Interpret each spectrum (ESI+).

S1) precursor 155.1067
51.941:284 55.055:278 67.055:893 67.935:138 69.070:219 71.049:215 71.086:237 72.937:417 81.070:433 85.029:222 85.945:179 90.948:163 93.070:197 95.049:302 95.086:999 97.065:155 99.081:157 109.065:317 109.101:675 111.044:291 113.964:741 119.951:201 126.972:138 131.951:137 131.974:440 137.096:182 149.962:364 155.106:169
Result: Ion C9H15O2+, likely [M+H]+ of C9H14O2; structure open. Elutes at 511 s.
Peak assignments: 55.055 = C4H7+ | 67.055 = C5H7+ (loss of C4H8O2) | 69.070 = C5H9+ (loss of C4H6O2) | 71.049 = C4H7O+ (loss of C5H8O) | 71.086 = C5H11+ (loss of C4H4O2) | 81.070 = C6H9+ (loss of C3H6O2) | 85.029 = C4H5O2+ (loss of C5H10) | 93.070 = C7H9+ (loss of C2H6O2) | 95.049 = C6H7O+ (loss of C3H8O) | 95.086 = C7H11+ (loss of C2H4O2) | 97.065 = C6H9O+ (loss of C3H6O) | 99.081 = C6H11O+ (loss of C3H4O) | 109.065 = C7H9O+ (loss of C2H6O) | 109.101 = C8H13+ (loss of CH2O2) | 111.044 = C6H7O2+ (loss of C3H8) | 137.096 = C9H13O+ (loss of H2O) | 155.106 = C9H15O2+ precursor

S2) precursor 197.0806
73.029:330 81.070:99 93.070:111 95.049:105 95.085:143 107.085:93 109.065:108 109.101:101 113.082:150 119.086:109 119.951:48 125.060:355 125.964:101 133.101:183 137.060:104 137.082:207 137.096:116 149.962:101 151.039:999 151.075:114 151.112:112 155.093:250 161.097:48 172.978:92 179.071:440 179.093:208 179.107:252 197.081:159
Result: Ion formula C10H13O4+; adduct and structure open. Elutes at 511 s.
Peak assignments: 73.029 = C3H5O2+ | 81.070 = C6H9+ | 93.070 = C7H9+ | 95.049 = C6H7O+ | 95.085 = C7H11+ | 107.085 = C8H11+ (loss of C2H2O4) | 109.065 = C7H9O+ (loss of C3H4O3) | 109.101 = C8H13+ (loss of C2O4) | 119.086 = C9H11+ (loss of CH2O4) | 125.060 = C7H9O2+ (loss of C3H4O2) | 137.060 = C8H9O2+ (loss of C2H4O2) | 151.039 = C8H7O3+ (loss of C2H6O) | 151.075 = C9H11O2+ (loss of CH2O2) | 179.071 = C10H11O3+ (loss of H2O) | 197.081 = C10H13O4+ precursor

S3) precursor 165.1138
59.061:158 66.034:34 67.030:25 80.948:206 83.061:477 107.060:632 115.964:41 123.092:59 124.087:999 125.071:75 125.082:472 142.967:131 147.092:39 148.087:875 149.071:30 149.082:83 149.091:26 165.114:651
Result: Ion formula C8H13N4+; adduct and structure open. Elutes at 463 s.
Peak assignments: 59.061 = C2H7N2+ | 83.061 = C4H7N2+ (loss of C4H6N2) | 107.060 = C6H7N2+ (loss of C2H6N2) | 123.092 = C7H11N2+ (loss of CH2N2) | 124.087 = C6H10N3+ (loss of C2H3N) | 125.082 = C5H9N4+ (loss of C3H4) | 148.087 = C8H10N3+ (loss of NH3) | 149.082 = C7H9N4+ (loss of CH4) | 165.114 = C8H13N4+ precursor

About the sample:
Organism: Homo sapiens
Mass spectrometer: Q Exactive
Run details: method: C18 positive ESI, Q Exactive
Data set: Amerindians UrbanizationGradient
Keywords: feces, urine, skin, urban
MassIVE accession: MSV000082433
